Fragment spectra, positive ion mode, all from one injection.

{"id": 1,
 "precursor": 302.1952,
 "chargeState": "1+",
 "ms2": [[101.0597,218,"C5H9O2+"],[111.0804,49,"C7H11O+"],[123.0808,58,"C8H11O+"],[137.0594,136,"C8H9O2+"],[141.0909,59,"C8H13O2+"],[149.0960,63,"C10H13O+"],[167.1061,212,"C10H15O2+"],[189.1276,128,"C13H17O+"],[191.1068,119,"C12H15O2+"],[197.1169,49,"C11H17O3+"],[207.1378,126,"C13H19O2+ (C2H9NO3 lost)"],[209.1165,999,"C12H17O3+ (C3H11NO2 lost)"],[231.1367,179,"C15H19O2+ (H9NO3 lost)"],[245.1160,379],[246.1200,105],[249.1477,721,"C15H21O3+ (2 H2O + NH3 lost)"],[250.1524,51],[267.1576,430,"C15H23O4+ (H2O + NH3 lost)"]]}
Annotation: Likely formula C15H24O5 ([M+NH4]+, ion C15H28NO5+). Eluted at 8.0 min.

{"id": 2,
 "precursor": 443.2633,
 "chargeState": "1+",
 "ms2": [[96.0448,190,"C5H6NO+"],[182.0959,548,"C13H12N+"],[194.0962,152,"C14H12N+"],[212.1063,691,"C14H14NO+"],[230.1167,999,"C14H16NO2+"],[245.1163,283,"C15H17O3+"],[246.1113,418],[268.1687,179,"C18H22NO+"],[270.1225,178,"C15H16N3O2+"],[280.1683,231,"C19H22NO+"],[282.1229,151,"C16H16N3O2+"],[298.1789,572,"C19H24NO2+"],[301.1804,164,"C19H25O3+"],[310.1547,273,"C18H20N3O2+"],[322.1537,399],[338.1843,178,"C20H24N3O2+"],[340.1639,177,"C19H22N3O3+"],[370.1745,247,"C20H24N3O4+ (C4H11N lost)"]]}
Annotation: Likely formula C24H31N3O4 ([M+NH4]+, ion C24H35N4O4+). Eluted at 8.1 min.

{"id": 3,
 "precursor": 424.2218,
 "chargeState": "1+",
 "ms2": [[69.0702,139,"C5H9+"],[210.0909,513,"C14H12NO+"],[268.1074,999,"C15H14N3O2+"],[269.1117,120],[278.1532,124,"C19H20NO+"],[280.1077,202,"C16H14N3O2+"],[282.1235,174,"C16H16N3O2+"],[296.1642,180,"C19H22NO2+"],[307.1310,150],[308.1380,870,"C18H18N3O2+"],[309.1421,145],[320.1379,756,"C19H18N3O2+"],[321.1427,167],[336.1683,354],[338.1483,973,"C19H20N3O3+ (C5H10O lost)"],[339.1531,187],[350.1477,200,"C20H20N3O3+ (C4H10O lost)"],[368.1581,126,"C20H22N3O4+ (C4H8 lost)"]]}
Annotation: Likely formula C24H29N3O4 ([M+H]+, ion C24H30N3O4+). Eluted at 8.3 min.

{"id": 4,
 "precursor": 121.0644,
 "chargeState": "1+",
 "ms2": [[51.9070,37],[56.9653,323],[59.0497,115],[61.0079,59],[70.0132,357],[79.0183,999,"C5H3O+ (C3H6 lost)"],[79.0546,100,"C6H7+ (C2H2O lost)"],[79.9519,42],[88.0236,397],[91.0544,96,"C7H7+ (CH2O lost)"],[93.0574,94],[93.0703,443,"C7H9+ (CO lost)"],[95.0492,93,"C6H7O+ (C2H2 lost)"],[103.0548,51,"C8H7+ (H2O lost)"],[105.0701,108],[121.0648,413,"C8H9O+ precursor"]]}
Annotation: The ion is C8H9O+. Eluted at 8.1 min.

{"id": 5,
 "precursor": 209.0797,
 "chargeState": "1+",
 "ms2": [[55.0185,248,"C3H3O+"],[84.9597,68],[93.0700,131,"C7H9+"],[103.0543,162,"C8H7+"],[106.0414,92],[107.0494,70,"C7H7O+"],[117.0335,69,"C8H5O+ (C3H8O3 lost)"],[121.0646,365,"C8H9O+ (C3H4O3 lost)"],[131.0489,178,"C9H7O+ (C2H6O3 lost)"],[145.0279,345,"C9H5O2+ (C2H8O2 lost)"],[149.0593,579,"C9H9O2+ (C2H4O2 lost)"],[153.0541,115,"C8H9O3+ (C3H4O lost)"],[163.0749,89],[177.0541,999,"C10H9O3+ (CH4O lost)"],[178.0580,67],[181.0851,168],[191.0698,561,"C11H11O3+ (H2O lost)"],[209.0800,538,"C11H13O4+ precursor"]]}
Annotation: [M+H]+ of C11H12O4. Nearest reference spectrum Sinapaldehyde, COc1cc(C=CC=O)cc(OC)c1O; the fit is partial, so an isomer is as likely. Class: Benzenoids / Phenols. Eluted at 8.1 min.

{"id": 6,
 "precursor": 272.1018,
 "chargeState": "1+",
 "ms2": [[62.0604,60,"C2H8NO+"],[118.0650,167,"C8H8N+"],[125.0346,99,"C5H5N2O2+"],[139.0752,80,"C8H11O2+"],[149.0596,61,"C9H9O2+"],[149.0963,68],[157.0754,999,"C10H9N2+"],[185.0705,780,"C11H9N2O+ (C3H5NO2 lost)"],[186.0727,61],[213.0656,357,"C12H9N2O2+ (C2H5NO lost)"],[219.1380,68],[226.0976,235,"C13H12N3O+ (CH2O2 lost)"],[227.0816,340,"C13H11N2O2+ (CH3NO lost)"],[237.1478,478],[242.0910,686,"C13H12N3O2+ (CH2O lost)"],[254.0921,233,"C14H12N3O2+ (H2O lost)"],[255.0753,882,"C14H11N2O3+ (NH3 lost)"],[272.1018,783,"C14H14N3O3+ precursor"]]}
Annotation: The ion is C14H14N3O3+. Eluted at 8.2 min.

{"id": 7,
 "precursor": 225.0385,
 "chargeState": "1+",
 "ms2": [[73.0653,40],[79.0548,68,"C6H7+"],[107.0492,93,"C7H7O+"],[111.0441,43,"C6H7O2+"],[135.0437,232,"C8H7O2+ (C2H2O4 lost)"],[137.0230,107,"C7H5O3+ (C3H4O3 lost)"],[149.0229,140,"C8H5O3+ (C2H4O3 lost)"],[150.0263,253],[151.0279,38],[151.0386,260,"C8H7O3+ (C2H2O3 lost)"],[163.0385,87,"C9H7O3+ (CH2O3 lost)"],[178.0574,38],[179.0334,857,"C9H7O4+ (CH2O2 lost)"],[180.0369,47],[189.0176,351],[207.0282,999,"C10H7O5+ (H2O lost)"],[207.1369,65],[208.0317,76]]}
Annotation: Likely formula C10H8O6 ([M+H]+, ion C10H9O6+). Eluted at 8.0 min.

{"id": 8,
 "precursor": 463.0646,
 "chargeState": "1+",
 "ms2": [[59.0497,93],[73.0472,75],[81.0703,63],[107.0855,66],[111.0807,48],[113.9328,56],[243.0281,619,"C13H7O5+"],[258.0517,356,"C14H10O5+•"],[344.1627,59],[359.0301,84],[397.4691,55],[417.0612,593,"C23H13O8+ (CH2O2 lost)"],[418.0623,72],[435.0702,999,"C23H15O9+ (CO lost)"],[436.0712,100],[445.0555,206,"C24H13O9+ (H2O lost)"],[448.0240,54],[463.0665,346,"C24H15O10+ precursor"]]}
Annotation: Best formula C24H14O10 as [M+H]+; not identified further. Eluted at 8.4 min.

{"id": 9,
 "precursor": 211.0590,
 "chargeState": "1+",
 "ms2": [[59.0497,267,"C3H7O+"],[89.0600,270],[91.0545,461,"C7H7+"],[93.0702,866,"C7H9+"],[95.0494,350,"C6H7O+"],[95.0858,263,"C7H11+"],[105.0337,607,"C7H5O+"],[105.0701,293,"C8H9+"],[107.0857,723],[119.0490,228,"C8H7O+ (C2H4O4 lost)"],[121.0647,307,"C8H9O+ (C2H2O4 lost)"],[133.1008,230],[135.1169,325],[137.0597,359,"C8H9O2+ (C2H2O3 lost)"],[149.0595,995,"C9H9O2+ (CH2O3 lost)"],[165.0542,999,"C9H9O3+ (CH2O2 lost)"],[167.0701,257,"C9H11O3+ (CO2 lost)"],[175.1479,394]]}
Annotation: Likely formula C10H10O5 ([M+H]+, ion C10H11O5+). Eluted at 8.1 min.

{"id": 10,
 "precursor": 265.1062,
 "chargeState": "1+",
 "ms2": [[112.0504,707],[117.0699,156,"C9H9+"],[145.0643,785,"C10H9O+"],[159.0803,60,"C11H11O+"],[165.0905,280,"C10H13O2+"],[166.0987,112,"C10H14O2+•"],[173.0592,999,"C11H9O2+ (C3H8O3 lost)"],[174.0622,63],[175.0757,58,"C11H11O2+ (C3H6O3 lost)"],[176.0825,124,"C11H12O2+•"],[177.0908,134,"C11H13O2+ (C3H4O3 lost)"],[187.0747,67,"C12H11O2+ (C2H6O3 lost)"],[190.0619,512,"C11H10O3+•"],[203.0704,200,"C12H11O3+ (C2H6O2 lost)"],[205.0852,539,"C12H13O3+ (C2H4O2 lost)"],[217.0850,638,"C13H13O3+ (CH4O2 lost)"],[245.1168,115],[249.1506,131]]}
Annotation: The ion is C14H17O5+. Eluted at 8.3 min.

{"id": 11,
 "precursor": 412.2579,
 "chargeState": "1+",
 "ms2": [[69.0704,47,"C5H9+"],[196.1116,70,"C14H14N+"],[197.1152,88],[198.1273,696,"C14H16N+"],[199.1306,76],[210.1272,60,"C15H16N+"],[212.1427,38],[216.1376,999,"C14H18NO+"],[217.1411,108],[230.1532,68,"C15H20NO+"],[265.1773,37],[266.1896,75,"C19H24N+"],[282.1228,110,"C16H16N3O2+"],[284.2000,587,"C19H26NO+"],[285.2032,91],[338.1844,110,"C20H24N3O2+ (C4H10O lost)"],[356.1952,384,"C20H26N3O3+ (C4H8 lost)"],[357.1984,62]]}
Annotation: Likely formula C24H33N3O3 ([M+H]+, ion C24H34N3O3+). Eluted at 8.4 min.

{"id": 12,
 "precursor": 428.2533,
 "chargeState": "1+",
 "ms2": [[69.0705,32],[196.1119,93,"C14H14N+"],[214.1220,901,"C14H16NO+"],[215.1254,94],[228.1383,51,"C15H18NO+"],[232.1325,999,"C14H18NO2+"],[233.1357,123],[246.1481,57,"C15H20NO2+"],[282.1846,121,"C19H24NO+"],[297.1590,119,"C18H21N2O2+"],[300.1947,667,"C19H26NO2+"],[301.1979,89],[324.1690,31],[336.1678,119],[354.1786,82],[372.1905,453,"C20H26N3O4+ (C4H8 lost)"],[373.1950,66]]}
Annotation: Likely formula C24H33N3O4 ([M+H]+, ion C24H34N3O4+). Eluted at 8.0 min.
Chance of each structure for C24H33N3O4 [M+H]+: C=CC(C)(C)c1[nH]c2c(CC(O)C(C)(C)O)cccc2c1CC1NC(=O)C(C)NC1=O (8%); Rubrumazine C, C=CC(C)(C)c1[nH]c2ccc(CC(O)C(C)(C)O)cc2c1CC1NC(=O)C(C)NC1=O (5%); none of these (87%)

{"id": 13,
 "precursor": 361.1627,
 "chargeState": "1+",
 "ms2": [[59.0497,140,"C3H7O+"],[109.0649,203,"C7H9O+"],[121.0646,710,"C8H9O+"],[122.0683,234],[137.0595,137,"C8H9O2+"],[151.0754,131,"C9H11O2+"],[161.0600,240,"C10H9O2+"],[163.0751,367,"C10H11O2+"],[167.0696,648,"C9H11O3+"],[181.0496,255,"C9H9O4+"],[181.0854,999,"C10H13O3+"],[189.0912,545,"C12H13O2+"],[214.1227,303],[230.1174,569],[232.1329,229],[257.1171,137,"C16H17O3+"],[285.1125,244,"C17H17O4+ (C3H8O2 lost)"],[315.1215,137,"C18H19O5+ (C2H6O lost)"]]}
Annotation: The ion is C20H25O6+. Eluted at 8.1 min.

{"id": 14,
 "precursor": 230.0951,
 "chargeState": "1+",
 "ms2": [[58.0657,22],[60.0814,309,"C3H10N+"],[127.0323,999,"C5H7N2S+"],[186.1056,641,"C8H16N3S+ (CO2 lost)"],[187.1091,23],[230.0957,117,"C9H16N3O2S+ precursor"]]}
Annotation: The ion is C9H16N3O2S+. Class: Carboxylic acids and derivatives. Eluted at 8.2 min.

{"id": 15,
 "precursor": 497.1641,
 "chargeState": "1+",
 "ms2": [[107.0492,999,"C7H7O+"],[108.0525,108],[121.0645,32],[125.0598,36],[133.0645,225,"C9H9O+"],[134.0683,33],[147.0800,114,"C10H11O+"],[151.0385,611,"C8H7O3+"],[152.0422,39],[153.0546,38],[161.0959,48,"C11H13O+"],[169.0492,77,"C8H9O4+"],[181.0490,102,"C9H9O4+"],[185.0806,87,"C9H13O4+"],[187.1112,251,"C13H15O+"],[188.1143,64],[281.1528,66,"C19H21O2+"],[295.0804,45,"C14H15O7+"]]}
Annotation: Likely formula C23H28O12 ([M+H]+, ion C23H29O12+). Class: Tannins. Eluted at 8.0 min.
Chance of each structure for C23H28O12 [M+H]+: COc1cc(C(=O)OCC2OC(Oc3cc(OC)c(OC)c(OC)c3)C(O)C(O)C2O)ccc1O (13%); none of these (87%)

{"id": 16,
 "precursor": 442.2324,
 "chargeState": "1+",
 "ms2": [[112.0506,90,"C4H6N3O+"],[127.0323,232],[198.0912,249,"C13H12NO+"],[207.0279,443,"C10H7O5+"],[210.0909,439,"C14H12NO+"],[228.1010,643,"C14H14NO2+"],[246.1108,918],[278.1533,125,"C19H20NO+"],[280.1687,110,"C19H22NO+"],[310.1531,97,"C18H20N3O2+"],[314.1733,999,"C19H24NO3+"],[322.1537,323,"C19H20N3O2+"],[326.1490,299,"C18H20N3O3+"],[338.1489,244,"C19H20N3O3+"],[350.1488,255],[356.1582,624,"C19H22N3O4+ (C5H10O lost)"],[368.1600,289,"C20H22N3O4+ (C4H10O lost)"],[386.1693,493,"C20H24N3O5+ (C4H8 lost)"]]}
Annotation: Likely formula C24H31N3O5 ([M+H]+, ion C24H32N3O5+). Eluted at 8.0 min.
Chance of each structure for C24H31N3O5 [M+H]+: C=CC(C)(C)c1[nH]c2c3c(ccc2c1CC1NC(=O)C(C)NC1=O)OC(C)(C)C(O)C3O (in silico) (13%); none of these (87%)

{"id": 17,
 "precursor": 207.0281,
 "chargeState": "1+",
 "ms2": [[73.0653,36],[79.0545,23],[84.9600,29],[133.0280,99,"C8H5O2+ (C2H2O3 lost)"],[137.0229,431,"C7H5O3+ (C3H2O2 lost)"],[151.0383,24],[161.0227,303,"C9H5O3+ (CH2O2 lost)"],[163.0381,23],[179.0331,43,"C9H7O4+ (CO lost)"],[189.0175,999],[190.0207,62],[207.0281,447,"C10H7O5+ precursor"]]}
Annotation: The ion is C10H7O5+. Eluted at 8.0 min.

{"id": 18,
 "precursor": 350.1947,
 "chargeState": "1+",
 "ms2": [[81.0703,32],[95.0856,25],[99.0441,34],[167.0704,41,"C9H11O3+"],[185.0594,42,"C12H9O2+"],[187.0970,33],[197.0593,37],[201.0901,25],[207.0289,75,"C10H7O5+"],[239.1057,417,"C16H15O2+"],[240.1115,29],[243.1007,380],[244.1056,25],[255.1381,38],[257.1162,239,"C16H17O3+ (C3H11NO2 lost)"],[297.1470,200,"C19H21O3+ (2 H2O + NH3 lost)"],[315.1575,999,"C19H23O4+ (H2O + NH3 lost)"],[316.1616,166]]}
Annotation: Likely formula C19H24O5 ([M+NH4]+, ion C19H28NO5+). Eluted at 8.2 min.

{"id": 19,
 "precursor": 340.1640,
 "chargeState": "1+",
 "ms2": [[69.0704,371,"C5H9+"],[157.0757,366,"C10H9N2+"],[185.0705,557,"C11H9N2O+"],[195.0547,75,"C12H7N2O+"],[208.1115,126,"C15H14N+"],[213.0653,245,"C12H9N2O2+"],[226.0968,178,"C13H12N3O+"],[227.0807,141,"C13H11N2O2+"],[238.0968,87,"C14H12N3O+"],[253.1326,104,"C16H17N2O+ (C3H5NO2 lost)"],[254.0916,559,"C14H12N3O2+ (C5H10O lost)"],[255.0753,999,"C14H11N2O3+ (C5H11N lost)"],[256.0788,97],[266.0916,224,"C15H12N3O2+ (C4H10O lost)"],[267.0746,99],[271.0943,125,"C14H13N3O3+•"],[272.1020,669,"C14H14N3O3+ (C5H8 lost)"],[284.1022,408,"C15H14N3O3+ (C4H8 lost)"]]}
Annotation: Likely formula C19H21N3O3 ([M+H]+, ion C19H22N3O3+). Eluted at 8.4 min.
Chance of each structure for C19H21N3O3 [M+H]+: C=CC(C)(C)c1[nH]c2ccccc2c1C=C1NC(=O)C(C)(O)NC1=O (16%); Cristatumin A, C=CC(C)(C)c1[nH]c2ccccc2c1C=C1NC(=O)C(CO)NC1=O (6%); none of these (78%)

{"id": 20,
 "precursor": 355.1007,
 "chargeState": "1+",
 "ms2": [[69.0705,50,"C5H9+"],[71.0497,67,"C4H7O+"],[113.0598,199,"C6H9O2+"],[131.0701,77,"C6H11O3+"],[137.0230,96,"C7H5O3+"],[179.0334,47,"C9H7O4+"],[189.0178,273],[190.0213,21],[207.0284,999,"C10H7O5+"],[208.0317,64]]}
Annotation: Likely formula C16H18O9 ([M+H]+, ion C16H19O9+). Eluted at 8.0 min.

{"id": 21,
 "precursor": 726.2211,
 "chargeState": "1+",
 "ms2": [[69.0703,40,"C5H9+"],[71.0496,52,"C4H7O+"],[113.0595,339,"C6H9O2+"],[131.0698,249,"C6H11O3+"],[189.0173,39],[207.0279,999,"C10H7O5+"],[208.0311,51],[225.0384,87,"C10H9O6+"],[337.0895,65]]}
Annotation: Tentative composition C32H40NO18+. Eluted at 8.0 min.

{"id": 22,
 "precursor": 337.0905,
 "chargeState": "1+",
 "ms2": [[67.0548,40,"C5H7+"],[71.0496,182,"C4H7O+"],[95.0493,31],[113.0596,264,"C6H9O2+"],[137.0228,56,"C7H5O3+"],[179.0333,50,"C9H7O4+"],[189.0176,178],[207.0281,999,"C10H7O5+"],[208.0314,79]]}
Annotation: Tentative composition C16H17O8+. Eluted at 8.0 min.

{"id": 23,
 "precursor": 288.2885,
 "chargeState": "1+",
 "ms2": [[57.0704,20,"C4H9+"],[69.0705,38,"C5H9+"],[70.0656,9],[88.0760,68],[91.0544,8],[95.0495,7],[99.0440,7],[106.0863,178],[107.0495,18],[111.1167,22,"C8H15+"],[119.0856,68],[135.0798,11],[243.1010,19],[247.0962,113],[269.2656,6],[270.2781,10,"C17H36NO+ (H2O lost)"],[271.0948,68],[288.2888,999,"C17H38NO2+ precursor"]]}
Annotation: The ion is C17H38NO2+. Eluted at 8.2 min.

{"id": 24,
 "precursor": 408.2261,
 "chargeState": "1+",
 "ms2": [[131.0488,276,"C9H7O+"],[181.0851,212,"C10H13O3+"],[193.0979,174,"C10H13N2O2+"],[196.1116,732,"C14H14N+"],[224.1434,233,"C16H18N+"],[234.1268,207,"C17H16N+"],[248.1431,183,"C18H18N+"],[249.1371,235,"C17H17N2+"],[250.1583,581,"C18H20N+"],[262.1582,999,"C19H20N+"],[263.1642,275],[280.1697,400,"C19H22NO+"],[291.1848,283,"C20H23N2+"],[302.1526,639,"C21H20NO+"],[321.1449,275],[322.1518,284],[334.1538,218,"C20H20N3O2+ (C4H10O lost)"],[390.2167,321,"C24H28N3O2+ (H2O lost)"]]}
Annotation: Likely formula C24H29N3O3 ([M+H]+, ion C24H30N3O3+). Eluted at 8.1 min.

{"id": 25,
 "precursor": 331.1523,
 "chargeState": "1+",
 "ms2": [[91.0546,507,"C7H7+"],[98.9844,294],[121.0650,121,"C8H9O+"],[137.0595,600,"C8H9O2+"],[149.0234,181,"C8H5O3+"],[149.0597,190,"C9H9O2+"],[151.0750,999,"C9H11O2+"],[157.0648,135,"C11H9O+"],[163.0749,275,"C10H11O2+"],[189.0902,350,"C12H13O2+"],[195.0808,157,"C14H11O+"],[223.0750,165],[225.0902,71,"C15H13O2+"],[227.1064,558,"C15H15O2+"],[253.0862,143,"C16H13O3+ (C3H10O2 lost)"],[253.1217,283,"C17H17O2+ (C2H6O3 lost)"],[255.1003,389,"C16H15O3+ (C3H8O2 lost)"],[285.1114,308,"C17H17O4+ (C2H6O lost)"]]}
Annotation: Likely formula C19H22O5 ([M+H]+, ion C19H23O5+). Eluted at 8.1 min.

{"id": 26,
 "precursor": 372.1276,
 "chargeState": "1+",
 "ms2": [[69.0704,37],[71.0496,52,"C4H7O+"],[113.0596,239,"C6H9O2+"],[131.0699,128,"C6H11O3+"],[137.0228,34],[179.0332,25],[189.0175,104],[207.0280,999,"C10H7O5+"],[208.0312,83],[225.0385,29]]}
Annotation: The ion is C16H22NO9+. Eluted at 8.0 min.

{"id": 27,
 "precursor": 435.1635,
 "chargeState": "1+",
 "ms2": [[107.0491,127,"C7H7O+"],[147.0437,72,"C9H7O2+"],[153.0182,88,"C7H5O4+"],[157.0835,33],[167.0698,756,"C9H11O3+"],[173.0590,47,"C11H9O2+"],[181.0490,999,"C9H9O4+"],[182.0534,82],[187.0747,118,"C12H11O2+"],[201.0550,82,"C12H9O3+"],[205.0856,34],[221.0806,103,"C12H13O4+"],[233.0802,525,"C13H13O4+"],[245.0809,34],[273.0749,661,"C15H13O5+"],[274.0788,87],[303.0492,57,"C15H11O7+"],[417.1538,35]]}
Annotation: Likely formula C22H26O9 ([M+H]+, ion C22H27O9+). Eluted at 8.0 min.
Chance of each structure for C22H26O9 [M+H]+: Ciwujiatone, COc1cc(C(=O)C2COC(c3cc(OC)c(O)c(OC)c3)C2CO)cc(OC)c1O (43%); none of these (57%)

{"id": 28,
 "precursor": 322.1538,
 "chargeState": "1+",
 "ms2": [[130.0646,110,"C9H8N+"],[139.0497,140,"C6H7N2O2+"],[144.0803,383,"C10H10N+"],[158.0963,208,"C11H12N+"],[163.0497,137,"C8H7N2O2+"],[170.0958,999,"C12H12N+"],[177.1019,131,"C10H13N2O+"],[182.0959,282,"C13H12N+"],[183.1036,182,"C13H13N+•"],[184.1121,97,"C13H14N+"],[196.1117,492,"C14H14N+"],[205.0966,799,"C11H13N2O2+"],[208.1115,191,"C15H14N+"],[226.0970,108,"C13H12N3O+ (C6H8O lost)"],[254.0914,471,"C14H12N3O2+ (C5H8 lost)"],[279.0989,206,"C16H13N3O2+•"],[280.1070,366,"C16H14N3O2+ (C3H6 lost)"],[322.1533,685,"C19H20N3O2+ precursor"]]}
Annotation: The ion is C19H20N3O2+. Eluted at 8.3 min.

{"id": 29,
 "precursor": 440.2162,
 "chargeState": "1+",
 "ms2": [[69.0704,78,"C5H9+"],[96.0446,114,"C5H6NO+"],[196.0753,41,"C13H10NO+"],[207.0289,105,"C10H7O5+"],[215.1065,43,"C14H15O2+"],[226.0857,999,"C14H12NO2+"],[226.1075,37],[227.0899,127],[243.1006,178,"C15H15O3+"],[244.0957,310,"C14H14NO3+"],[276.1381,41,"C19H18NO+"],[294.1486,191,"C19H20NO2+"],[299.1641,106,"C19H23O3+"],[312.1589,209,"C19H22NO3+"],[336.1330,105,"C19H18N3O3+"],[348.1338,80],[366.1434,80,"C20H20N3O4+ (C4H10O lost)"],[384.1553,112,"C20H22N3O5+ (C4H8 lost)"]]}
Annotation: The ion is C24H30N3O5+. Eluted at 8.1 min.

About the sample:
Listed for the study as a whole: Bacteria, Fungi
Acquired on: Q Exactive Plus
Preparation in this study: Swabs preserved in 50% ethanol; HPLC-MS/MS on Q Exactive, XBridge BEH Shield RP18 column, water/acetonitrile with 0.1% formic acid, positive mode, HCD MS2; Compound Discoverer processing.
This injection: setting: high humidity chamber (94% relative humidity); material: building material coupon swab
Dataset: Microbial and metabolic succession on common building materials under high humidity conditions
